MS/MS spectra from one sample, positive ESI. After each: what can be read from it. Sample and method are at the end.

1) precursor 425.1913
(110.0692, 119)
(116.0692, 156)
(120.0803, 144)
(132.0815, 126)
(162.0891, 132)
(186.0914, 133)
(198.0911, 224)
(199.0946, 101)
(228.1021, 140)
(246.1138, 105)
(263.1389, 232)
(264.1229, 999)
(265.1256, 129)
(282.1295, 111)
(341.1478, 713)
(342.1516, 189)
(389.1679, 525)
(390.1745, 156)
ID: Likely formula C20H28N2O8 ([M+H]+, ion C20H29N2O8+). Class: Carboxylic acids and derivatives. Retention 2.6 min.
Chance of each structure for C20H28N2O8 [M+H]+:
- 19% O=C(CNC(Cc1ccccc1)C(=O)N1CCCC1C(=O)O)C(O)C(O)C(O)CO (in silico)
- 4% O=C(O)C1CCCN1C(=O)C(Cc1ccccc1)NCC1(O)OC(CO)C(O)C1O (in silico)
- 77% none of these
Assigned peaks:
- 120.0803 C8H10N+
- 186.0914 C12H12NO+
- 198.0911 C13H12NO+
- 228.1021 C14H14NO2+
- 246.1138 C17H14N2+•
- 263.1389 C14H19N2O3+
- 264.1229 C14H18NO4+
- 341.1478 C19H21N2O4+ (loss of CH8O4)
- 389.1679 C20H25N2O6+ (loss of 2 H2O)

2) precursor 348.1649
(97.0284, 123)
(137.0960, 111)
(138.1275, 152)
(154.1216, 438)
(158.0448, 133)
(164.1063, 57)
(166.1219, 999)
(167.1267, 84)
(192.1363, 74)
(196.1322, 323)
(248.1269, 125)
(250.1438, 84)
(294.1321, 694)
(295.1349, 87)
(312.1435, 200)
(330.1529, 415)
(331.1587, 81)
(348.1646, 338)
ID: Ion formula C15H26NO8+; adduct and structure open. Retention 1.4 min.
Assigned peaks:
- 97.0284 C5H5O2+
- 137.0960 C9H13O+
- 138.1275 C9H16N+
- 154.1216 C9H16NO+
- 158.0448 C6H8NO4+
- 164.1063 C10H14NO+
- 166.1219 C10H16NO+
- 196.1322 C11H18NO2+
- 248.1269 C14H18NO3+
- 250.1438 C14H20NO3+ (loss of CH6O5)
- 294.1321 C15H20NO5+ (loss of 3 H2O)
- 312.1435 C15H22NO6+ (loss of 2 H2O)
- 330.1529 C15H24NO7+ (loss of H2O)
- 348.1646 C15H26NO8+ (precursor)

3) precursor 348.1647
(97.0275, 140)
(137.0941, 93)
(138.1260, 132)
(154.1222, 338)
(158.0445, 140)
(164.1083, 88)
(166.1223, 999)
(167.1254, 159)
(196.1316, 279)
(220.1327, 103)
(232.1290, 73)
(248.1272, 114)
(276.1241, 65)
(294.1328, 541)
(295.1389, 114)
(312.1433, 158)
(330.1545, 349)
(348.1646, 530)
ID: Ion formula C15H26NO8+; adduct and structure open. Retention 1.4 min.
Assigned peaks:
- 97.0275 C5H5O2+
- 154.1222 C9H16NO+
- 158.0445 C6H8NO4+
- 166.1223 C10H16NO+
- 220.1327 C13H18NO2+
- 248.1272 C14H18NO3+
- 294.1328 C15H20NO5+ (loss of 3 H2O)
- 312.1433 C15H22NO6+ (loss of 2 H2O)
- 330.1545 C15H24NO7+ (loss of H2O)
- 348.1646 C15H26NO8+ (precursor)

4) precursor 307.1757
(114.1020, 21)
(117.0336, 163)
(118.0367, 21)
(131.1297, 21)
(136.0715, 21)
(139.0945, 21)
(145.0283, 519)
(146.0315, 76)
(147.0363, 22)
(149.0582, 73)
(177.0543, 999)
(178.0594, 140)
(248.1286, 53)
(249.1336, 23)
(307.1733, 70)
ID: Tentative: Feruloyl agmatine (C15H22N4O3, [M+H]+), C(CCCNC(=O)C=Cc1ccc(O)c(OC)c1)N=C(N)N, or a close isomer. (Cinnamic acids and derivatives). Retention 3.1 min.
Assigned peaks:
- 114.1020 C5H12N3+
- 117.0336 C8H5O+
- 131.1297 C5H15N4+
- 145.0283 C9H5O2+
- 177.0543 C10H9O3+
- 248.1286 C14H18NO3+ (loss of CH5N3)
- 307.1733 C15H23N4O3+ (precursor)

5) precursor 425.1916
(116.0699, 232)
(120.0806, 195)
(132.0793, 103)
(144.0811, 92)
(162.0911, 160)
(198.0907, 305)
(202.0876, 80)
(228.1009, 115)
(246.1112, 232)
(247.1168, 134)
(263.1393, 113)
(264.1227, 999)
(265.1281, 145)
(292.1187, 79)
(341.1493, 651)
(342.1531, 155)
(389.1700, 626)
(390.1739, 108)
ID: Likely formula C20H28N2O8 ([M+H]+, ion C20H29N2O8+). Class: Carboxylic acids and derivatives. Retention 2.8 min.
Chance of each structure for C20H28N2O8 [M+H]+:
- 19% O=C(CNC(Cc1ccccc1)C(=O)N1CCCC1C(=O)O)C(O)C(O)C(O)CO (in silico)
- 4% O=C(O)C1CCCN1C(=O)C(Cc1ccccc1)NCC1(O)OC(CO)C(O)C1O (in silico)
- 77% none of these
Assigned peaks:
- 116.0699 C5H10NO2+
- 120.0806 C8H10N+
- 144.0811 C10H10N+
- 162.0911 C10H12NO+
- 198.0907 C13H12NO+
- 228.1009 C14H14NO2+
- 246.1112 C14H16NO3+
- 247.1168 C11H19O6+
- 263.1393 C14H19N2O3+
- 264.1227 C14H18NO4+
- 292.1187 C15H18NO5+
- 341.1493 C19H21N2O4+ (loss of CH8O4)
- 389.1700 C20H25N2O6+ (loss of 2 H2O)

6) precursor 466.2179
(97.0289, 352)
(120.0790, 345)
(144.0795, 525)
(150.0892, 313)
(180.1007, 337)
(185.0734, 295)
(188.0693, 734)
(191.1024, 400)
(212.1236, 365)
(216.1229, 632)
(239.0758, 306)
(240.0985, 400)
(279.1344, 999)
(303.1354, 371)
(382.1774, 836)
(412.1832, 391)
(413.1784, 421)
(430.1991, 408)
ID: Ion formula C22H32N3O8+; adduct and structure open. This ion alone may not settle the call. Retention 2.8 min.
Assigned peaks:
- 97.0289 C5H5O2+
- 144.0795 C10H10N+
- 180.1007 C10H14NO2+
- 188.0693 C11H10NO2+
- 191.1024 C7H15N2O4+
- 212.1236 C6H18N3O5+
- 216.1229 C10H18NO4+
- 239.0758 C8H15O8+
- 279.1344 C14H19N2O4+
- 303.1354 C19H17N3O+•
- 412.1832 C19H28N2O8+•
- 413.1784 C18H27N3O8+•

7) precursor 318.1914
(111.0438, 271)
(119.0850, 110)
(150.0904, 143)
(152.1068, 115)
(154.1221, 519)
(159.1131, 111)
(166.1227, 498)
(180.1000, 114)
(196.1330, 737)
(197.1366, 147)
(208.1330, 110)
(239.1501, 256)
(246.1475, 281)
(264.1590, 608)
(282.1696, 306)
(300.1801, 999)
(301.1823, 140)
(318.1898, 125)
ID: Likely formula C15H27NO6 ([M+H]+, ion C15H28NO6+). Retention 2.4 min.
Assigned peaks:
- 111.0438 C6H7O2+
- 119.0850 C9H11+
- 150.0904 C9H12NO+
- 152.1068 C9H14NO+
- 154.1221 C9H16NO+
- 166.1227 C10H16NO+
- 196.1330 C11H18NO2+
- 208.1330 C12H18NO2+
- 239.1501 C13H21NO3+•
- 246.1475 C15H20NO2+ (loss of H8O4)
- 264.1590 C15H22NO3+ (loss of 3 H2O)
- 282.1696 C15H24NO4+ (loss of 2 H2O)
- 300.1801 C15H26NO5+ (loss of H2O)
- 318.1898 C15H28NO6+ (precursor)

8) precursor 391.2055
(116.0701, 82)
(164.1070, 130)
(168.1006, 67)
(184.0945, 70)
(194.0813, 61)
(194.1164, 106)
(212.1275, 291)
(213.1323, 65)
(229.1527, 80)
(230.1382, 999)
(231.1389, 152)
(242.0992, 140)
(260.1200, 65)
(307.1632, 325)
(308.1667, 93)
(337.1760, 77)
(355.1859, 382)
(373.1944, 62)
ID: Likely formula C17H30N2O8 ([M+H]+, ion C17H31N2O8+). Class: Carboxylic acids and derivatives. Retention 1.9 min.
Chance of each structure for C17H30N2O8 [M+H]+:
- 17% CC(C)CC(NCC(=O)C(O)C(O)C(O)CO)C(=O)N1CCCC1C(=O)O (in silico)
- 3% CCC(C)C(NCC(=O)C(O)C(O)C(O)CO)C(=O)N1CCCC1C(=O)O (in silico)
- 80% none of these
Assigned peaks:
- 116.0701 C5H10NO2+
- 164.1070 C10H14NO+
- 168.1006 C9H14NO2+
- 194.0813 C10H12NO3+
- 194.1164 C11H16NO2+
- 212.1275 C11H18NO3+
- 230.1382 C11H20NO4+
- 307.1632 C16H23N2O4+ (loss of CH8O4)
- 337.1760 C17H25N2O5+ (loss of 3 H2O)
- 355.1859 C17H27N2O6+ (loss of 2 H2O)
- 373.1944 C17H29N2O7+ (loss of H2O)

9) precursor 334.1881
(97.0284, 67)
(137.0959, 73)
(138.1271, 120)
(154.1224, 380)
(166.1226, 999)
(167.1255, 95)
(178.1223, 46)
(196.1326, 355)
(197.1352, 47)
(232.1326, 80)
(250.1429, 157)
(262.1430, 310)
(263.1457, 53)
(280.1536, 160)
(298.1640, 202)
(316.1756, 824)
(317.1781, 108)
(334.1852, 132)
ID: Likely formula C15H27NO7 ([M+H]+, ion C15H28NO7+). Retention 1.4 min.
Assigned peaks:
- 97.0284 C5H5O2+
- 137.0959 C9H13O+
- 138.1271 C9H16N+
- 154.1224 C9H16NO+
- 166.1226 C10H16NO+
- 178.1223 C11H16NO+
- 196.1326 C11H18NO2+
- 232.1326 C14H18NO2+
- 250.1429 C14H20NO3+ (loss of CH8O4)
- 262.1430 C15H20NO3+ (loss of H8O4)
- 280.1536 C15H22NO4+ (loss of 3 H2O)
- 298.1640 C15H24NO5+ (loss of 2 H2O)
- 316.1756 C15H26NO6+ (loss of H2O)
- 334.1852 C15H28NO7+ (precursor)

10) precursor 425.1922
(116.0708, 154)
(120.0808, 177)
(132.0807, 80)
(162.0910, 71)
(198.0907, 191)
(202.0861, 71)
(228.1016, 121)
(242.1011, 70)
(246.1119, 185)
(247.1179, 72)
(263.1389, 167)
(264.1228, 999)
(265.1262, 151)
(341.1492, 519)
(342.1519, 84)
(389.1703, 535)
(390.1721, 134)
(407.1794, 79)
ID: Likely formula C20H28N2O8 ([M+H]+, ion C20H29N2O8+). Class: Carboxylic acids and derivatives. Retention 2.9 min.
Chance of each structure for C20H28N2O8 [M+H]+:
- 19% O=C(CNC(Cc1ccccc1)C(=O)N1CCCC1C(=O)O)C(O)C(O)C(O)CO (in silico)
- 4% O=C(O)C1CCCN1C(=O)C(Cc1ccccc1)NCC1(O)OC(CO)C(O)C1O (in silico)
- 77% none of these
Assigned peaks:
- 116.0708 C5H10NO2+
- 120.0808 C8H10N+
- 132.0807 C9H10N+
- 162.0910 C10H12NO+
- 198.0907 C13H12NO+
- 202.0861 C12H12NO2+
- 228.1016 C14H14NO2+
- 242.1011 C11H16NO5+
- 246.1119 C14H16NO3+
- 263.1389 C14H19N2O3+
- 264.1228 C14H18NO4+
- 341.1492 C19H21N2O4+ (loss of CH8O4)
- 389.1703 C20H25N2O6+ (loss of 2 H2O)
- 407.1794 C20H27N2O7+ (loss of H2O)

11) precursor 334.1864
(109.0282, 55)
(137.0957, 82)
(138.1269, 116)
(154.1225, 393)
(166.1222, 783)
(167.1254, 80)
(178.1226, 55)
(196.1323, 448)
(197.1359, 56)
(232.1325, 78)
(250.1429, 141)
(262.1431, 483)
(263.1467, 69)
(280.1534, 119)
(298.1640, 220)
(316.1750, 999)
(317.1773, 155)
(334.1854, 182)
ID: Likely formula C15H27NO7 ([M+H]+, ion C15H28NO7+). Retention 2.0 min.
Assigned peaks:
- 109.0282 C6H5O2+
- 137.0957 C9H13O+
- 138.1269 C9H16N+
- 154.1225 C9H16NO+
- 166.1222 C10H16NO+
- 178.1226 C11H16NO+
- 196.1323 C11H18NO2+
- 232.1325 C14H18NO2+
- 250.1429 C14H20NO3+ (loss of CH8O4)
- 262.1431 C15H20NO3+ (loss of H8O4)
- 280.1534 C15H22NO4+ (loss of 3 H2O)
- 298.1640 C15H24NO5+ (loss of 2 H2O)
- 316.1750 C15H26NO6+ (loss of H2O)
- 334.1854 C15H28NO7+ (precursor)

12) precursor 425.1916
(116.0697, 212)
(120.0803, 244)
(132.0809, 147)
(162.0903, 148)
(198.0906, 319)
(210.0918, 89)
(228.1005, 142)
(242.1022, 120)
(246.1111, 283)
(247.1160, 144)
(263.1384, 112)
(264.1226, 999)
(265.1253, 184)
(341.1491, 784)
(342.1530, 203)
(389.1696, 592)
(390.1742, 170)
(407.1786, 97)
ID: Likely formula C20H28N2O8 ([M+H]+, ion C20H29N2O8+). Class: Carboxylic acids and derivatives. Retention 2.8 min.
Chance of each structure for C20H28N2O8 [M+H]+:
- 19% O=C(CNC(Cc1ccccc1)C(=O)N1CCCC1C(=O)O)C(O)C(O)C(O)CO (in silico)
- 4% O=C(O)C1CCCN1C(=O)C(Cc1ccccc1)NCC1(O)OC(CO)C(O)C1O (in silico)
- 77% none of these
Assigned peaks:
- 116.0697 C5H10NO2+
- 120.0803 C8H10N+
- 132.0809 C9H10N+
- 162.0903 C10H12NO+
- 198.0906 C13H12NO+
- 210.0918 C14H12NO+
- 228.1005 C14H14NO2+
- 242.1022 C11H16NO5+
- 246.1111 C14H16NO3+
- 247.1160 C11H19O6+
- 263.1384 C14H19N2O3+
- 264.1226 C14H18NO4+
- 341.1491 C19H21N2O4+ (loss of CH8O4)
- 389.1696 C20H25N2O6+ (loss of 2 H2O)
- 407.1786 C20H27N2O7+ (loss of H2O)

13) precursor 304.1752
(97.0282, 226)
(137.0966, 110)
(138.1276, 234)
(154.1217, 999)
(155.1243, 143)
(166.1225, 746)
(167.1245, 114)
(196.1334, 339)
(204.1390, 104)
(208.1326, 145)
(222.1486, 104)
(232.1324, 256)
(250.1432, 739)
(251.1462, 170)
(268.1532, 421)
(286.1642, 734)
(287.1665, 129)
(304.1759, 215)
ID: Likely formula C14H25NO6 ([M+H]+, ion C14H26NO6+). Retention 1.8 min.
Chance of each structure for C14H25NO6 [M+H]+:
- 14% O=C(O)CC1(CNCC2(O)OCC(O)C2O)CCCCC1 (in silico)
- 3% CC(C)CC1CC(=O)N(CC2(O)OCC(O)C(O)C2O)C1
- 83% none of these
Assigned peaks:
- 97.0282 C5H5O2+
- 137.0966 C9H13O+
- 138.1276 C9H16N+
- 154.1217 C9H16NO+
- 166.1225 C10H16NO+
- 196.1334 C11H18NO2+
- 208.1326 C12H18NO2+ (loss of C2H8O4)
- 222.1486 C13H20NO2+ (loss of CH6O4)
- 232.1324 C14H18NO2+ (loss of H8O4)
- 250.1432 C14H20NO3+ (loss of 3 H2O)
- 268.1532 C14H22NO4+ (loss of 2 H2O)
- 286.1642 C14H24NO5+ (loss of H2O)
- 304.1759 C14H26NO6+ (precursor)

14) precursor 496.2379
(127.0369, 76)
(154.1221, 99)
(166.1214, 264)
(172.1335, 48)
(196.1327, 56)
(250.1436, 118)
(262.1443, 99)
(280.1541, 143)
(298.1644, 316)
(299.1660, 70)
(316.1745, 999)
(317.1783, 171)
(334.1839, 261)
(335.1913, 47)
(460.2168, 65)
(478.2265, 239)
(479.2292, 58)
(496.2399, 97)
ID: Likely formula C21H37NO12 ([M+H]+, ion C21H38NO12+). Class: Organooxygen compounds. Retention 1.4 min.
Assigned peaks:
- 154.1221 C9H16NO+
- 166.1214 C10H16NO+
- 172.1335 C9H18NO2+
- 196.1327 C11H18NO2+
- 250.1436 C14H20NO3+
- 262.1443 C15H20NO3+
- 298.1644 C15H24NO5+
- 316.1745 C15H26NO6+
- 334.1839 C15H28NO7+
- 460.2168 C21H34NO10+ (loss of 2 H2O)
- 478.2265 C21H36NO11+ (loss of H2O)
- 496.2399 C21H38NO12+ (precursor)

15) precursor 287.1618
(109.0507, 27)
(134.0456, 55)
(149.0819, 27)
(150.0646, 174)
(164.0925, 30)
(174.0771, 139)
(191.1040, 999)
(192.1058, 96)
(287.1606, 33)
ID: Neutral formula C14H18N6O ([M+H]+); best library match abacavir, SMILES Nc1nc(NC2CC2)c2ncn(C3C=CC(CO)C3)c2n1. Class: Nucleosides, nucleotides, and analogues / Nucleoside and nucleotide analogues. Retention 2.7 min.
Assigned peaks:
- 109.0507 C4H5N4+
- 134.0456 C5H4N5+
- 149.0819 C7H9N4+
- 164.0925 C7H10N5+
- 174.0771 C8H8N5+
- 191.1040 C8H11N6+ (piece *n1cnc2c(NC3CC3)nc(N)nc21)
- 287.1606 C14H19N6O+ (precursor)

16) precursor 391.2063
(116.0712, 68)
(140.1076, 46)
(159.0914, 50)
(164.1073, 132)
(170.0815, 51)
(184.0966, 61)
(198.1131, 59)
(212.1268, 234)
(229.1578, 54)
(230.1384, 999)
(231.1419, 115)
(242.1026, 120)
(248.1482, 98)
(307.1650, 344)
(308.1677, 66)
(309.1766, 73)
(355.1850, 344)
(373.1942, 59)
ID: Likely formula C17H30N2O8 ([M+H]+, ion C17H31N2O8+). Class: Carboxylic acids and derivatives. Retention 1.9 min.
Chance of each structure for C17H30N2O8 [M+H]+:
- 17% CC(C)CC(NCC(=O)C(O)C(O)C(O)CO)C(=O)N1CCCC1C(=O)O (in silico)
- 3% CCC(C)C(NCC(=O)C(O)C(O)C(O)CO)C(=O)N1CCCC1C(=O)O (in silico)
- 80% none of these
Assigned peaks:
- 116.0712 C5H10NO2+
- 140.1076 C8H14NO+
- 159.0914 C10H11N2+
- 164.1073 C10H14NO+
- 170.0815 C8H12NO3+
- 184.0966 C9H14NO3+
- 198.1131 C10H16NO3+
- 212.1268 C11H18NO3+
- 229.1578 C16H21O+
- 230.1384 C11H20NO4+
- 242.1026 C11H16NO5+
- 248.1482 C11H22NO5+
- 307.1650 C16H23N2O4+ (loss of CH8O4)
- 355.1850 C17H27N2O6+ (loss of 2 H2O)
- 373.1942 C17H29N2O7+ (loss of H2O)

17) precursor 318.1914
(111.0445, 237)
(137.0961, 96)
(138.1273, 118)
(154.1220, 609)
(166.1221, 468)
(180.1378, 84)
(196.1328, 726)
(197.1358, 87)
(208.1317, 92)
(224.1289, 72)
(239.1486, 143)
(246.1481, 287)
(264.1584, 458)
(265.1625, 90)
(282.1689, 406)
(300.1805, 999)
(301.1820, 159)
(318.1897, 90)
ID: Likely formula C15H27NO6 ([M+H]+, ion C15H28NO6+). Retention 2.4 min.
Assigned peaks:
- 111.0445 C6H7O2+
- 137.0961 C9H13O+
- 138.1273 C9H16N+
- 154.1220 C9H16NO+
- 166.1221 C10H16NO+
- 180.1378 C11H18NO+
- 196.1328 C11H18NO2+
- 208.1317 C12H18NO2+
- 239.1486 C10H23O6+ (loss of C5H5N)
- 246.1481 C15H20NO2+ (loss of H8O4)
- 264.1584 C15H22NO3+ (loss of 3 H2O)
- 282.1689 C15H24NO4+ (loss of 2 H2O)
- 300.1805 C15H26NO5+ (loss of H2O)
- 318.1897 C15H28NO6+ (precursor)

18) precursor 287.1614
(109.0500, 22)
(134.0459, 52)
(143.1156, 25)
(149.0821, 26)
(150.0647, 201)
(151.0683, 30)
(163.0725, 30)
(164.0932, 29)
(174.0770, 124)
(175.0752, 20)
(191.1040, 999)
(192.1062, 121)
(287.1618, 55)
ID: abacavir, C14H18N6O, [M+H]+, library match (level 2). SMILES Nc1nc(NC2CC2)c2ncn(C3C=CC(CO)C3)c2n1 Regioisomers cannot be ruled out by MS2. Compound class: Nucleoside and nucleotide analogues. Retention 2.6 min.
Assigned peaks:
- 109.0500 C4H5N4+
- 134.0459 C5H4N5+
- 149.0821 C7H9N4+
- 163.0725 C6H7N6+
- 164.0932 C7H10N5+
- 174.0770 C8H8N5+
- 191.1040 C8H11N6+ (piece *n1cnc2c(NC3CC3)nc(N)nc21)
- 287.1618 C14H19N6O+ (precursor)

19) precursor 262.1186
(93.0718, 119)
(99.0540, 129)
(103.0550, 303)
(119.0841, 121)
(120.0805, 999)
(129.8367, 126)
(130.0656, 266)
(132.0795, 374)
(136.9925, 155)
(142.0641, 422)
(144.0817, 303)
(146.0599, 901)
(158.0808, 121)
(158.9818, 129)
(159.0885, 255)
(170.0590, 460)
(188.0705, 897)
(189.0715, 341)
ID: Likely formula C13H15N3O3 ([M+H]+, ion C13H16N3O3+). Class: Carboxylic acids and derivatives. Retention 1.8 min.
Chance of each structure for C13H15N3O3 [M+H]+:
- 44% Glycyl-tryptophan, NCC(=O)NC(Cc1c[nH]c2ccccc12)C(=O)O
- 11% 3-(1H-indol-3-yl)-2-(methylcarbamoylamino)propanoic acid, CNC(=O)NC(Cc1c[nH]c2ccccc12)C(=O)O
- 45% none of these
Assigned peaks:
- 99.0540 C4H7N2O+
- 120.0805 C8H10N+
- 130.0656 C9H8N+
- 132.0795 C9H10N+
- 142.0641 C10H8N+
- 146.0599 C9H8NO+
- 158.0808 C7H12NO3+
- 170.0590 C11H8NO+ (loss of C2H8N2O2)
- 188.0705 C11H10NO2+ (loss of C2H6N2O)

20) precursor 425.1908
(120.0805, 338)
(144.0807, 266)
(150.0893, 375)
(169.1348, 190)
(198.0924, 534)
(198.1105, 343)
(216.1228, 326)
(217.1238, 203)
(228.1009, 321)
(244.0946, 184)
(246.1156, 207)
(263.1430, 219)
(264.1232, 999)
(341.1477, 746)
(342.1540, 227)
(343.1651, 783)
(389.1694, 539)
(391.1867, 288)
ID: Likely formula C20H28N2O8 ([M+H]+, ion C20H29N2O8+). Class: Carboxylic acids and derivatives. Retention 2.3 min.
Chance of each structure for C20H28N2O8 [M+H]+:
- 9% O=C(CNC(Cc1ccccc1)C(=O)N1CCCC1C(=O)O)C(O)C(O)C(O)CO (in silico)
- 6% O=C(O)C1CCCN1C(=O)C(Cc1ccccc1)NCC1(O)OC(CO)C(O)C1O (in silico)
- 85% none of these
Assigned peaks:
- 120.0805 C8H10N+
- 144.0807 C10H10N+
- 216.1228 C10H18NO4+
- 228.1009 C14H14NO2+
- 244.0946 C11H16O6+•
- 246.1156 C17H14N2+•
- 263.1430 C19H19O+
- 264.1232 C14H18NO4+
- 341.1477 C19H21N2O4+ (loss of CH8O4)
- 343.1651 C19H23N2O4+ (loss of CH6O4)
- 389.1694 C20H25N2O6+ (loss of 2 H2O)

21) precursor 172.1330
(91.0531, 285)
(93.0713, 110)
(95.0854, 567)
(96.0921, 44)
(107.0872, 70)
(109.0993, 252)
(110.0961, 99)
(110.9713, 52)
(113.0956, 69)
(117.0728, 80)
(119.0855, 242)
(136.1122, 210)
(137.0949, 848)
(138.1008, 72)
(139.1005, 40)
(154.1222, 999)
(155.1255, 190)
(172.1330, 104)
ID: Ion formula C9H18NO2+; adduct and structure open. Retention 1.4 min.
Assigned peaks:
- 91.0531 C7H7+ (loss of C2H11NO2)
- 95.0854 C7H11+ (loss of C2H7NO2)
- 110.0961 C7H12N+ (loss of C2H6O2)
- 113.0956 C7H13O+ (loss of C2H5NO)
- 119.0855 C9H11+ (loss of 2 H2O + NH3)
- 136.1122 C9H14N+ (loss of 2 H2O)
- 137.0949 C9H13O+ (loss of H2O + NH3)
- 154.1222 C9H16NO+ (loss of H2O)
- 172.1330 C9H18NO2+ (precursor)

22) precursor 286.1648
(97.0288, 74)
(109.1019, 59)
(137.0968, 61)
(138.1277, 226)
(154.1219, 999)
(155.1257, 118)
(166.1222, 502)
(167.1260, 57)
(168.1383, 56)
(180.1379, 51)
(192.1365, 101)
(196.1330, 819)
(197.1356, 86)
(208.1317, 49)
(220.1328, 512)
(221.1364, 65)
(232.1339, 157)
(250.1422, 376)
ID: Likely formula C14H23NO5 ([M+H]+, ion C14H24NO5+). Retention 3.2 min.
Chance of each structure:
- 12% O=C1CC2(CCCCC2)CN1C1OC(CO)C(O)C1O as [M+H]+ (in silico)
- 3% CC(C)CC1CC(=O)N(CC2(O)OCC(O)C(O)C2O)C1 as [M+H-H2O]+
- 85% none of these
Assigned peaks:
- 97.0288 C5H5O2+
- 138.1277 C9H16N+
- 154.1219 C9H16NO+
- 166.1222 C10H16NO+
- 168.1383 C10H18NO+
- 180.1379 C11H18NO+
- 196.1330 C11H18NO2+ (loss of C3H6O3)
- 208.1317 C12H18NO2+ (loss of C2H6O3)
- 220.1328 C13H18NO2+ (loss of CH6O3)
- 232.1339 C14H18NO2+ (loss of 3 H2O)
- 250.1422 C14H20NO3+ (loss of 2 H2O)

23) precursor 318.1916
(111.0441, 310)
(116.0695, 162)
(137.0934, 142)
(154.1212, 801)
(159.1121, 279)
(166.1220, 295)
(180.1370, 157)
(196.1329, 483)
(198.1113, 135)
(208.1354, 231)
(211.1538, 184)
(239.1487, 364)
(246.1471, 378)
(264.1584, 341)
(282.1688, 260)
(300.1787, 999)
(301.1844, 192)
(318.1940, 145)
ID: Likely formula C15H27NO6 ([M+H]+, ion C15H28NO6+). Retention 2.4 min.
Assigned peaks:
- 111.0441 C6H7O2+
- 116.0695 C5H10NO2+
- 166.1220 C10H16NO+
- 180.1370 C11H18NO+
- 196.1329 C11H18NO2+
- 198.1113 C10H16NO3+
- 239.1487 C10H23O6+ (loss of C5H5N)
- 246.1471 C15H20NO2+ (loss of H8O4)
- 264.1584 C15H22NO3+ (loss of 3 H2O)
- 282.1688 C15H24NO4+ (loss of 2 H2O)
- 300.1787 C15H26NO5+ (loss of H2O)
- 318.1940 C15H28NO6+ (precursor)

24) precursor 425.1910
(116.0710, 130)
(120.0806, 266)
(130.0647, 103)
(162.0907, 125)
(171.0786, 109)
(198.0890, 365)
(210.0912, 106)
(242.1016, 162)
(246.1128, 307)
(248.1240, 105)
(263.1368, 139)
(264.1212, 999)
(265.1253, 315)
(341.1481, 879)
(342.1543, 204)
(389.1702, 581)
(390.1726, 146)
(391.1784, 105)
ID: Likely formula C20H28N2O8 ([M+H]+, ion C20H29N2O8+). Class: Carboxylic acids and derivatives. Retention 2.6 min.
Chance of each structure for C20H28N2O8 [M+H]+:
- 19% O=C(CNC(Cc1ccccc1)C(=O)N1CCCC1C(=O)O)C(O)C(O)C(O)CO (in silico)
- 4% O=C(O)C1CCCN1C(=O)C(Cc1ccccc1)NCC1(O)OC(CO)C(O)C1O (in silico)
- 77% none of these
Assigned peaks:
- 116.0710 C5H10NO2+
- 120.0806 C8H10N+
- 130.0647 C9H8N+
- 162.0907 C10H12NO+
- 198.0890 C10H14O4+•
- 210.0912 C14H12NO+
- 242.1016 C11H16NO5+
- 246.1128 C14H16NO3+
- 264.1212 C14H18NO4+
- 341.1481 C19H21N2O4+ (loss of CH8O4)
- 389.1702 C20H25N2O6+ (loss of 2 H2O)

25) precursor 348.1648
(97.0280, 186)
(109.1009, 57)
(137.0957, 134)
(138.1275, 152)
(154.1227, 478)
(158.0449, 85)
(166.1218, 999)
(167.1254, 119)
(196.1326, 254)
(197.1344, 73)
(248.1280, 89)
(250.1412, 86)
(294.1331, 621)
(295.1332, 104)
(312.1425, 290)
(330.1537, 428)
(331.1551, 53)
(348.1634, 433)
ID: Likely formula C15H25NO8 ([M+H]+, ion C15H26NO8+). Retention 1.5 min.
Chance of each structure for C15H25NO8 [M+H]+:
- 14% O=C(O)CC1(CNC(=O)C2OC(O)C(O)C(O)C2O)CCCCC1 (in silico)
- 3% O=C(O)CC1(CNC2OC(C(=O)O)C(O)C(O)C2O)CCCCC1 (in silico)
- 83% none of these
Assigned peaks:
- 97.0280 C5H5O2+
- 109.1009 C8H13+
- 137.0957 C9H13O+
- 138.1275 C9H16N+
- 154.1227 C9H16NO+
- 158.0449 C6H8NO4+
- 166.1218 C10H16NO+
- 196.1326 C11H18NO2+
- 248.1280 C14H18NO3+
- 294.1331 C15H20NO5+ (loss of 3 H2O)
- 312.1425 C15H22NO6+ (loss of 2 H2O)
- 330.1537 C15H24NO7+ (loss of H2O)
- 348.1634 C15H26NO8+ (precursor)

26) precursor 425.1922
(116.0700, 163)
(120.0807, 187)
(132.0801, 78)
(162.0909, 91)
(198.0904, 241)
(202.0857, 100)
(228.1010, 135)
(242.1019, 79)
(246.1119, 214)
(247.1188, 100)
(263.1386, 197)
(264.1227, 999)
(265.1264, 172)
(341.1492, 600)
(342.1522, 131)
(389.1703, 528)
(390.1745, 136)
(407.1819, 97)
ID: Likely formula C20H28N2O8 ([M+H]+, ion C20H29N2O8+). Class: Carboxylic acids and derivatives. Retention 2.9 min.
Chance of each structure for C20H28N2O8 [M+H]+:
- 19% O=C(CNC(Cc1ccccc1)C(=O)N1CCCC1C(=O)O)C(O)C(O)C(O)CO (in silico)
- 4% O=C(O)C1CCCN1C(=O)C(Cc1ccccc1)NCC1(O)OC(CO)C(O)C1O (in silico)
- 77% none of these
Assigned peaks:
- 116.0700 C5H10NO2+
- 120.0807 C8H10N+
- 132.0801 C9H10N+
- 162.0909 C10H12NO+
- 198.0904 C13H12NO+
- 202.0857 C12H12NO2+
- 228.1010 C14H14NO2+
- 242.1019 C11H16NO5+
- 246.1119 C14H16NO3+
- 247.1188 C14H17NO3+•
- 263.1386 C14H19N2O3+
- 264.1227 C14H18NO4+
- 341.1492 C19H21N2O4+ (loss of CH8O4)
- 389.1703 C20H25N2O6+ (loss of 2 H2O)
- 407.1819 C20H27N2O7+ (loss of H2O)

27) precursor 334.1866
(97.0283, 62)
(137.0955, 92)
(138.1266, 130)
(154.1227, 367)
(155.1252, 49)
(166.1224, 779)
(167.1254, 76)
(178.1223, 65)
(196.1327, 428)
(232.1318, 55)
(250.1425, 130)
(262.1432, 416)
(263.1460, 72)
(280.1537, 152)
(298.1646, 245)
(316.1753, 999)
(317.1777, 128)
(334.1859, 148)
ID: Likely formula C15H27NO7 ([M+H]+, ion C15H28NO7+). Retention 1.9 min.
Assigned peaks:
- 97.0283 C5H5O2+
- 137.0955 C9H13O+
- 138.1266 C9H16N+
- 154.1227 C9H16NO+
- 166.1224 C10H16NO+
- 178.1223 C11H16NO+
- 196.1327 C11H18NO2+
- 232.1318 C14H18NO2+
- 250.1425 C14H20NO3+ (loss of CH8O4)
- 262.1432 C15H20NO3+ (loss of H8O4)
- 280.1537 C15H22NO4+ (loss of 3 H2O)
- 298.1646 C15H24NO5+ (loss of 2 H2O)
- 316.1753 C15H26NO6+ (loss of H2O)
- 334.1859 C15H28NO7+ (precursor)

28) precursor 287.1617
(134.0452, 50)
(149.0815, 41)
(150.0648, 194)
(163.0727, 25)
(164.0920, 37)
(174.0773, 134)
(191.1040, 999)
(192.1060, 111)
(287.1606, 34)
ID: [M+H]+, C14H18N6O, Nc1nc(NC2CC2)c2ncn(C3C=CC(CO)C3)c2n1, abacavir [level 2]. Compound class: Nucleoside and nucleotide analogues. Retention 2.6 min.
Assigned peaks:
- 134.0452 C5H4N5+
- 149.0815 C7H9N4+
- 163.0727 C6H7N6+
- 164.0920 C7H10N5+
- 174.0773 C8H8N5+
- 191.1040 C8H11N6+ (piece *n1cnc2c(NC3CC3)nc(N)nc21)
- 287.1606 C14H19N6O+ (precursor)

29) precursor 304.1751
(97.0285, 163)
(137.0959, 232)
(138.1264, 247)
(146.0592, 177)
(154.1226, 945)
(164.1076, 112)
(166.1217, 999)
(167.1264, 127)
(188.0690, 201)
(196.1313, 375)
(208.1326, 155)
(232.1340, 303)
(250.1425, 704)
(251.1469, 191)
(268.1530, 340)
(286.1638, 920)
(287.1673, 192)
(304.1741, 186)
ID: Likely formula C14H25NO6 ([M+H]+, ion C14H26NO6+). Retention 1.8 min.
Chance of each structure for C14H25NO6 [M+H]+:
- 14% O=C(O)CC1(CNCC2(O)OCC(O)C2O)CCCCC1 (in silico)
- 3% CC(C)CC1CC(=O)N(CC2(O)OCC(O)C(O)C2O)C1
- 83% none of these
Assigned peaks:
- 97.0285 C5H5O2+
- 137.0959 C9H13O+
- 138.1264 C9H16N+
- 146.0592 C9H8NO+
- 154.1226 C9H16NO+
- 164.1076 C10H14NO+
- 166.1217 C10H16NO+
- 208.1326 C12H18NO2+ (loss of C2H8O4)
- 250.1425 C14H20NO3+ (loss of 3 H2O)
- 268.1530 C14H22NO4+ (loss of 2 H2O)
- 286.1638 C14H24NO5+ (loss of H2O)
- 304.1741 C14H26NO6+ (precursor)

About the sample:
Listed for the study as a whole: Homo sapiens, Rattus norvegicus
Mass spectrometer: maXis
Preparation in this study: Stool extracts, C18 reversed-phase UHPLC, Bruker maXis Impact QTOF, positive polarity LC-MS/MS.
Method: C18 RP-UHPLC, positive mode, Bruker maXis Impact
Material: stool
Dataset: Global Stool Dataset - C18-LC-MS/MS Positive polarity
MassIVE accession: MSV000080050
